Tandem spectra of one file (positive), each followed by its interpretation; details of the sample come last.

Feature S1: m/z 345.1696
276.123 = 79, 244.105 = 119, 243.102 = 1000 (C15H15O3+ (C5H10O2 lost)), 203.071 = 40 (C12H11O3+ (C8H14O2 lost)), 201.055 = 82 (C12H9O3+ (C8H16O2 lost)), 193.067 = 52, 192.066 = 472, 190.058 = 42, 189.054 = 264 (C11H9O3+ (C9H16O2 lost)), 187.039 = 104 (C11H7O3+ (C9H18O2 lost)), 175.037 = 48, 173.059 = 70 (C11H9O2+ (C9H16O3 lost)), 159.043 = 72 (C10H7O2+ (C10H18O3 lost)), 131.049 = 81 (C9H7O+)
Identity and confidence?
C20H25O5+; most likely C20H24O5 as [M+H]+. No structure assigned. It comes off at 430 s.
Chance of each structure for C20H24O5 [M+H]+: C=C(C)C(COC(=O)CC(C)C)c1c(OC)ccc2ccc(=O)oc12, p=7% | COc1ccc2ccc(=O)oc2c1CC=C(C)COC(=O)CC(C)C, p=5% | something else, p=88%

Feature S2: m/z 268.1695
268.170 = 133 (C18H22NO+ (precursor)), 212.107 = 83 (C14H14NO+ (C4H8 lost)), 197.117 = 200, 196.112 = 981 (C14H14N+ (C4H8O lost)), 182.092 = 153, 181.088 = 1000 (C13H11N+•), 180.080 = 197 (C13H10N+ (C5H12O lost)), 154.065 = 51 (C11H8N+ (C7H14O lost))
What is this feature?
The ion is C18H22NO+. Class: Indoles and derivatives. It comes off at 431 s.

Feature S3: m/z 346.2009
244.133 = 145 (C15H18NO2+ (C5H10O2 lost)), 244.105 = 66, 243.102 = 555 (C15H15O3+ (C5H13NO lost)), 226.122 = 188 (C15H16NO+ (C5H12O3 lost)), 192.065 = 99 (C10H10NO3+ (C10H18O lost)), 189.055 = 207 (C11H9O3+ (C9H19NO lost)), 188.069 = 46, 187.039 = 54 (C11H7O3+ (C9H21NO lost)), 177.074 = 129, 176.071 = 1000 (C10H10NO2+ (C10H18O2 lost)), 175.038 = 60 (C10H7O3+ (C10H21NO lost)), 173.060 = 61 (C11H9O2+ (C9H19NO2 lost)), 159.044 = 57 (C10H7O2+ (C10H21NO2 lost)), 146.060 = 43 (C9H8NO+), 131.048 = 55 (C9H7O+)
Annotation?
The ion is C20H28NO4+. It comes off at 428 s.

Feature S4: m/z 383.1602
383.161 = 292 (C21H23N2O5+ (precursor)), 371.103 = 92, 313.144 = 51 (C19H21O4+ (C2H2N2O lost)), 232.096 = 100 (C13H14NO3+ (C8H9NO2 lost)), 219.122 = 99, 218.118 = 610 (C13H16NO2+ (C8H7NO3 lost)), 187.074 = 171, 161.094 = 76, 152.071 = 243 (C8H10NO2+), 145.063 = 43, 135.063 = 68, 134.059 = 1000 (C8H8NO+)
What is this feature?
C21H23N2O5+; most likely C21H22N2O5 as [M+H]+. No structure assigned. It comes off at 427 s.

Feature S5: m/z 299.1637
299.164 = 431 (C19H23O3+ (precursor)), 244.106 = 74, 243.102 = 354 (C15H15O3+ (C4H8 lost)), 188.043 = 127, 187.039 = 1000 (C11H7O3+ (C8H16 lost)), 159.044 = 130 (C10H7O2+ (C9H16O lost)), 131.048 = 123 (C9H7O+ (C10H16O2 lost))
Best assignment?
The ion is C19H23O3+. It comes off at 430 s.

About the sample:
Source: Citrus sinensis
Mass spectrometer: maXis 4G
Preparation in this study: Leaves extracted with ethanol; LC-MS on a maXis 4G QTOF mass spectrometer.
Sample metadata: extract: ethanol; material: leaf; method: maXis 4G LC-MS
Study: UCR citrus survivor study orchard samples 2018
